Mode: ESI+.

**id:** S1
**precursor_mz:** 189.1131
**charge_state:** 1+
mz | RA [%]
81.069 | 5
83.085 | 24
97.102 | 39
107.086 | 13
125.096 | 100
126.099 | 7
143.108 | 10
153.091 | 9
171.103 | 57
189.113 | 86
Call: Level 2: Azelaic acid | C9H16O4 | [M+H]+ | O=C(O)CCCCCCCC(=O)O. (Fatty Acyls). Eluted at 3.0 min.
Peak assignments: 189.113 precursor; 171.103 C9H15O3+; 153.091 C9H13O2+; 143.108 C8H15O2+; 125.096 C8H13O+; 107.086 C8H11+; 97.102 C7H13+; 83.085 C6H11+

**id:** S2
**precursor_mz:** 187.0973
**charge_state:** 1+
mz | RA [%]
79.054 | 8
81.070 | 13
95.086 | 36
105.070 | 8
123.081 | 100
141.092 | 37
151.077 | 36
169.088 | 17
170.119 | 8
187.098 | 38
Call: C9H15O4+; most likely C9H14O4 as [M+H]+. No structure assigned. Eluted at 2.8 min.
Peak assignments: 187.098 precursor; 141.092 C8H13O2+; 123.081 C8H11O+; 105.070 C8H9+; 95.086 C7H11+; 81.070 C6H9+; 79.054 C6H7+
Candidates for C9H14O4 [M+H]+, with the chance of each: 3-(7-oxooxepan-2-yl)propanoic acid, O=C(O)CCC1CCCCC(=O)O1, p=6%; something else, p=94%

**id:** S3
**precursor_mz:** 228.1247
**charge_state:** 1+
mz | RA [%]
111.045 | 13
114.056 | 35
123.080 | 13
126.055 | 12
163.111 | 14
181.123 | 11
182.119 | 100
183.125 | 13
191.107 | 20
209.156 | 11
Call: C11H18NO4+; most likely C11H17NO4 as [M+H]+. No structure assigned. Class: Carboxylic acids and derivatives. Eluted at 3.0 min.
Peak assignments: 182.119 C10H16NO2+; 126.055 C6H8NO2+; 114.056 C5H8NO2+; 111.045 C6H7O2+

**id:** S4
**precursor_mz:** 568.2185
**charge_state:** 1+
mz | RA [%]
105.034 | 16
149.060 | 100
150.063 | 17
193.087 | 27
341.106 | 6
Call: C30H34NO10+; most likely C30H30O10 as [M+NH4]+. No structure assigned. Eluted at 5.3 min.
Peak assignments: 193.087 C11H13O3+; 149.060 C9H9O2+; 105.034 C7H5O+
Candidates for C30H30O10 [M+NH4]+, with the chance of each: O=C(OCCOCCOC(=O)c1ccccc1C(=O)OCCOCCOC(=O)c1ccccc1)c1ccccc1 (in silico), p=19%; something else, p=81%

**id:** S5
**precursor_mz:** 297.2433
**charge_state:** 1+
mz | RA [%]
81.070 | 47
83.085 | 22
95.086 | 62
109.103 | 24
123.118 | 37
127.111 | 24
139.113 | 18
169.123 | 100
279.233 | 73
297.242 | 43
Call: Ion formula C18H33O3+; adduct and structure open. Eluted at 5.7 min.
Peak assignments: 297.242 precursor; 279.233 C18H31O2+; 169.123 C10H17O2+; 139.113 C9H15O+; 123.118 C9H15+; 95.086 C7H11+; 83.085 C6H11+; 81.070 C6H9+

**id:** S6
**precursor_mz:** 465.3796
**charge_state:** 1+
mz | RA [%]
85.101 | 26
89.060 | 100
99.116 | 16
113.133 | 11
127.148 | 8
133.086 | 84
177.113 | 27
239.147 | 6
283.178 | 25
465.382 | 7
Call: C25H53O7+; most likely C25H52O7 as [M+H]+. No structure assigned. Class: Organooxygen compounds. Eluted at 6.0 min.
Peak assignments: 465.382 precursor; 127.148 C9H19+; 113.133 C8H17+; 85.101 C6H13+
Candidates for C25H52O7 [M+H]+, with the chance of each: CCCCCCCCCCCCCOCCOCCOCCOCCOCCOCCO, p=30%; CC(C)CCCCCCCCCCOCCOCCOCCOCCOCCOCCO, p=5%; something else, p=65%

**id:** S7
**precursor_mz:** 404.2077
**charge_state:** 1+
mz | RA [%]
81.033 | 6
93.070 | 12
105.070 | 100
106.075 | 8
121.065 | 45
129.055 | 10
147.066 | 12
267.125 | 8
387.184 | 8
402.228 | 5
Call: C22H30NO6+; most likely C22H26O6 as [M+NH4]+. No structure assigned. Eluted at 4.0 min.
Peak assignments: 147.066 C6H11O4+; 129.055 C6H9O3+; 121.065 C8H9O+; 105.070 C8H9+; 93.070 C7H9+; 81.033 C5H5O+
Candidates for C22H26O6 [M+NH4]+, with the chance of each: Cc1ccc(C2OC3COC(c4ccc(C)cc4)OC3C(C(O)CO)O2)cc1, p=47%; Cc1ccc(C2OCC(C(O)C(O)C3COC(c4ccc(C)cc4)O3)O2)cc1, p=9%; Cc1ccccc1C1OC2COC(c3ccccc3C)OC2C(C(O)CO)O1, p=4%; Cc1ccc(C2OCC(C3OC(c4ccc(C)cc4)OC3C(O)CO)O2)cc1, p=3%; something else, p=37%

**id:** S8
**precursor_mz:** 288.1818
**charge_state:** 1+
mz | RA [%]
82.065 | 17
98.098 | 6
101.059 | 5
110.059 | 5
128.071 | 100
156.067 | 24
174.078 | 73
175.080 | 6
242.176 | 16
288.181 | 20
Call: C14H26NO5+; most likely C14H25NO5 as [M+H]+. No structure assigned. Class: Carboxylic acids and derivatives. Eluted at 2.8 min.
Peak assignments: 288.181 precursor; 242.176 C13H24NO3+; 174.078 C7H12NO4+; 156.067 C7H10NO3+; 128.071 C6H10NO2+; 101.059 C5H9O2+; 82.065 C5H8N+

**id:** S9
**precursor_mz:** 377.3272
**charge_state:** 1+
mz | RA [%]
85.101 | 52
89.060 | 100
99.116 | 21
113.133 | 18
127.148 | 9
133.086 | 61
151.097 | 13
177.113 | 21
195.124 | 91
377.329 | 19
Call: C21H45O5+; most likely C21H44O5 as [M+H]+. No structure assigned. Class: Organooxygen compounds. Eluted at 6.0 min.
Peak assignments: 377.329 precursor; 195.124 C8H19O5+; 151.097 C6H15O4+; 127.148 C9H19+; 113.133 C8H17+; 99.116 C7H15+; 85.101 C6H13+
Candidates for C21H44O5 [M+H]+, with the chance of each: 2-[2-[2-(2-tridecoxyethoxy)ethoxy]ethoxy]ethanol, CCCCCCCCCCCCCOCCOCCOCCOCCO, p=43%; 2-[2-[2-[2-(11-methyldodecoxy)ethoxy]ethoxy]ethoxy]ethanol, CC(C)CCCCCCCCCCOCCOCCOCCOCCO, p=5%; something else, p=52%

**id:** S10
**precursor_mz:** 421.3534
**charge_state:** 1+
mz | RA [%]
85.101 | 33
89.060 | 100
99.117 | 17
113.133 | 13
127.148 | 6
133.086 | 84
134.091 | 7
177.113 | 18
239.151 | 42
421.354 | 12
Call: C23H49O6+; most likely C23H48O6 as [M+H]+. No structure assigned. Class: Organooxygen compounds. Eluted at 6.1 min.
Peak assignments: 421.354 precursor; 127.148 C9H19+; 113.133 C8H17+; 99.117 C7H15+; 85.101 C6H13+
Candidates for C23H48O6 [M+H]+, with the chance of each: 2-[2-[2-[2-(2-tridecoxyethoxy)ethoxy]ethoxy]ethoxy]ethanol, CCCCCCCCCCCCCOCCOCCOCCOCCOCCO, p=46%; CC(C)CC(C)CC(C)CC(C)COCCOCCOCCOCCOCCO, p=4%; CC(C)CC(C)CCCC(C)CCOCCOCCOCCOCCOCCO, p=3%; something else, p=47%

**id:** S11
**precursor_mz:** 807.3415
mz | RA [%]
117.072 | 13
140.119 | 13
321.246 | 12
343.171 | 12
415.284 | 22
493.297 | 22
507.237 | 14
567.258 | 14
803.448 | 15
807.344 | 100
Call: Unknown. Eluted at 4.6 min.

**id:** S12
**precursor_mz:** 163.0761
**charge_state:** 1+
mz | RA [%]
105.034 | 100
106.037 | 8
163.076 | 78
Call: Ion formula C10H11O2+; adduct and structure open. May be an in-source fragment. Eluted at 3.4 min.
Peak assignments: 163.076 precursor; 105.034 C7H5O+

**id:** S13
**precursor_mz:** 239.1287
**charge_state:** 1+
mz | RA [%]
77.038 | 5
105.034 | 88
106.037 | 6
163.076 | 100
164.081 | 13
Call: C13H19O4+; most likely C13H18O4 as [M+H]+. No structure assigned. Class: Benzene and substituted derivatives. Eluted at 3.4 min.
Peak assignments: 163.076 C10H11O2+; 105.034 C7H5O+
Candidates for C13H18O4 [M+H]+, with the chance of each: 1-(2-hydroxypropoxy)propan-2-yl benzoate, CC(O)COCC(C)OC(=O)c1ccccc1, p=30%; 3-(3-hydroxypropoxy)propyl benzoate, O=C(OCCCOCCCO)c1ccccc1, p=12%; 2-(2-hydroxypropoxy)propyl benzoate, CC(O)COC(C)COC(=O)c1ccccc1, p=6%; 1-(1-hydroxypropan-2-yloxy)propan-2-yl benzoate, CC(CO)OCC(C)OC(=O)c1ccccc1, p=6%; 2-(1-hydroxypropan-2-yloxy)propyl benzoate, CC(CO)OC(C)COC(=O)c1ccccc1, p=3%; something else, p=43%

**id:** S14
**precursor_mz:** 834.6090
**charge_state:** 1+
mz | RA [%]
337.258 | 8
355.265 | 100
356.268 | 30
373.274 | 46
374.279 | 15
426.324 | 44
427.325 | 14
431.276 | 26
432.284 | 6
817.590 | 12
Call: Ion formula C48H84NO10+; adduct and structure open. Class: Steroids and steroid derivatives. Eluted at 3.9 min.
Peak assignments: 431.276 C33H35+; 426.324 C24H44NO5+; 373.274 C24H37O3+; 355.265 C24H35O2+; 337.258 C17H37O6+

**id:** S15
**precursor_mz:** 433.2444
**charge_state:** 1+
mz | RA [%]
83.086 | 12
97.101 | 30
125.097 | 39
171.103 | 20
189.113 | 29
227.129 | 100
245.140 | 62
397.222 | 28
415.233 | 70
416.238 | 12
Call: Ion formula probably C21H37O9+. Eluted at 3.6 min.
Peak assignments: 415.233 C21H35O8+; 397.222 C21H33O7+; 245.140 C12H21O5+; 227.129 C12H19O4+; 189.113 C9H17O4+; 171.103 C9H15O3+; 125.097 C8H13O+; 97.101 C7H13+; 83.086 C6H11+

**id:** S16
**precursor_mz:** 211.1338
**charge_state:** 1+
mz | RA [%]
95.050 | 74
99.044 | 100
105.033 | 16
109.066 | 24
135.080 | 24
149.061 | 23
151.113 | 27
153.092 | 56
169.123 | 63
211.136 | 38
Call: Ion formula C12H19O3+; adduct and structure open. Eluted at 2.7 min.
Peak assignments: 169.123 C10H17O2+; 153.092 C9H13O2+; 149.061 C9H9O2+; 135.080 C9H11O+; 109.066 C7H9O+; 105.033 C7H5O+; 99.044 C5H7O2+; 95.050 C6H7O+

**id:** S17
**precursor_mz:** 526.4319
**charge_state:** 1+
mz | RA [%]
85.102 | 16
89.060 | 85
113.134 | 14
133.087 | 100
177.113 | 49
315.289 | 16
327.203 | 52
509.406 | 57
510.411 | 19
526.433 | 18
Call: C27H60NO8+; most likely C27H56O8 as [M+NH4]+. No structure assigned. Class: Organooxygen compounds. Eluted at 6.1 min.
Peak assignments: 526.433 precursor; 509.406 C27H57O8+; 327.203 C14H31O8+; 113.134 C8H17+; 85.102 C6H13+
Candidates for C27H56O8 [M+NH4]+, with the chance of each: CCCCCCCCCCCCCOCCOCCOCCOCCOCCOCCOCCO, p=30%; CC(C)CCCCCCCCCCOCCOCCOCCOCCOCCOCCOCCO, p=16%; something else, p=54%

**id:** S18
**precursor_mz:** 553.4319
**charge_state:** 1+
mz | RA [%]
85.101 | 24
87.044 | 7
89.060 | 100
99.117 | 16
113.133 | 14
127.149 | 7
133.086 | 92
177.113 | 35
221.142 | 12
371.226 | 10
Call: C29H61O9+; most likely C29H60O9 as [M+H]+. No structure assigned. Class: Organooxygen compounds. Eluted at 6.0 min.
Peak assignments: 177.113 C8H17O4+; 133.086 C6H13O3+; 127.149 C9H19+; 113.133 C8H17+; 99.117 C7H15+; 89.060 C4H9O2+; 87.044 C4H7O2+; 85.101 C6H13+
Candidates for C29H60O9 [M+H]+, with the chance of each: CCCCCCCCCCCCCOCCOCCOCCOCCOCCOCCOCCOCCO, p=36%; CC(C)CCCCCCCCCCOCCOCCOCCOCCOCCOCCOCCOCCO, p=5%; something else, p=59%

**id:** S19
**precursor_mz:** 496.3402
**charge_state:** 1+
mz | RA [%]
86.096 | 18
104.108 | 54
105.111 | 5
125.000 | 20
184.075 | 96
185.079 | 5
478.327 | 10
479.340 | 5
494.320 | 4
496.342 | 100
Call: Fragments are those of a lysophosphatidylcholine. Mass fits LPC 16:0, C24H50NO7P, as [M+H]+. Eluted at 5.2 min.
Peak assignments: 496.342 precursor; 125.000 C2H6O4P+; 104.108 C5H14NO+; 86.096 C5H12N+

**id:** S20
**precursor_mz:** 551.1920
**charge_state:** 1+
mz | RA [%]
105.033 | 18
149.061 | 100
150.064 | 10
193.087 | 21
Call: Ion formula C30H31O10+; adduct and structure open. Class: Benzene and substituted derivatives. Eluted at 5.3 min.
Peak assignments: 193.087 C11H13O3+; 149.061 C9H9O2+; 105.033 C7H5O+

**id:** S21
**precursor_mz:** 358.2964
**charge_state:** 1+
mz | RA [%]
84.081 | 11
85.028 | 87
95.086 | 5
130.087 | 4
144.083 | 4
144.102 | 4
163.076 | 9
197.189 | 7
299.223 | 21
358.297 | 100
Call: Level 3: CAR 13:0 | C20H39NO4 | [M+H]+. Branching and the place of the chain on the backbone are not determined. Eluted at 4.4 min.
Peak assignments: 358.297 precursor; 299.223 C17H31O4+; 163.076 C10H11O2+; 144.102 C7H14NO2+; 130.087 C6H12NO2+; 95.086 C7H11+; 85.028 C4H5O2+; 84.081 C5H10N+

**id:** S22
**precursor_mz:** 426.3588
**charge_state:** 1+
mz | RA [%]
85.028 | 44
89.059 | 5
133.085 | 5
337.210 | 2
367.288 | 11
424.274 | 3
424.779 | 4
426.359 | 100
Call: Lipid: CAR 18:1 (C25H47NO4, [M+H]+). Eluted at 5.5 min.
Peak assignments: 426.359 precursor; 85.028 C4H5O2+

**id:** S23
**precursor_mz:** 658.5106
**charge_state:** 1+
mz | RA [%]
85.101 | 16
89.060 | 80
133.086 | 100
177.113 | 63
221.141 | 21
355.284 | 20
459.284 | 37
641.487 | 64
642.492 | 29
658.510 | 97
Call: Ion formula C33H72NO11+; adduct and structure open. Class: Organooxygen compounds. Eluted at 6.1 min.
Peak assignments: 658.510 precursor; 641.487 C33H69O11+; 355.284 C21H39O4+; 221.141 C13H19NO2+•; 177.113 C8H17O4+; 133.086 C6H13O3+; 89.060 C4H9O2+; 85.101 C6H13+

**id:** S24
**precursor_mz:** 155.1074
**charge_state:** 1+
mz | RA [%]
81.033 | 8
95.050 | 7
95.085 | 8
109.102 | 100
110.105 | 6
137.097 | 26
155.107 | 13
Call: Ion formula C9H15O2+; adduct and structure open. Eluted at 3.7 min.
Peak assignments: 155.107 precursor; 137.097 C9H13O+; 109.102 C8H13+; 95.085 C7H11+; 95.050 C6H7O+; 81.033 C5H5O+

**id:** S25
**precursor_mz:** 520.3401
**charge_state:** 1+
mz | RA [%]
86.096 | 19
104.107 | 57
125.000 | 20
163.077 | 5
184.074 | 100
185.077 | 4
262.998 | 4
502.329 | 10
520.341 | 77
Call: Fragments are those of a lysophosphatidylcholine. Mass fits LPC 18:2, C26H50NO7P, as [M+H]+. Double-bond position and branching are not determined. Eluted at 4.9 min.
Peak assignments: 520.341 precursor; 502.329 C26H49NO6P+; 184.074 C5H15NO4P+; 163.077 C10H11O2+; 125.000 C2H6O4P+; 104.107 C5H14NO+; 86.096 C5H12N+

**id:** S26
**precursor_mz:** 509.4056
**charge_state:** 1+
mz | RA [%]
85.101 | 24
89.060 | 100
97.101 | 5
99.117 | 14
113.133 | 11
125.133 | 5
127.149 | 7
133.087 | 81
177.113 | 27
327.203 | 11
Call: C27H57O8+; most likely C27H56O8 as [M+H]+. No structure assigned. Class: Organooxygen compounds. Eluted at 6.0 min.
Peak assignments: 327.203 C14H31O8+; 127.149 C9H19+; 125.133 C9H17+; 113.133 C8H17+; 99.117 C7H15+; 97.101 C7H13+; 85.101 C6H13+
Candidates for C27H56O8 [M+H]+, with the chance of each: CCCCCCCCCCCCCOCCOCCOCCOCCOCCOCCOCCO, p=13%; CC(C)CCCCCCCCCCOCCOCCOCCOCCOCCOCCOCCO, p=9%; something else, p=78%

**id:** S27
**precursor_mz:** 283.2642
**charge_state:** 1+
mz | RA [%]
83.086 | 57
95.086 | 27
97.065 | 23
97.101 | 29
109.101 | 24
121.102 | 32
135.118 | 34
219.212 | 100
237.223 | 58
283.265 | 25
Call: Ion formula C18H35O2+; adduct and structure open. Class: Fatty Acyls. Eluted at 6.5 min.
Peak assignments: 283.265 precursor; 237.223 C16H29O+; 219.212 C16H27+; 135.118 C10H15+; 121.102 C9H13+; 109.101 C8H13+; 97.101 C7H13+; 97.065 C6H9O+; 95.086 C7H11+; 83.086 C6H11+

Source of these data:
Sample origin: Homo sapiens
Acquired on: maXis
Clinical group: vaginal birth
Material: stool
Treatment: antibiotic use within <1 week
Extract: 90% EtOH
Data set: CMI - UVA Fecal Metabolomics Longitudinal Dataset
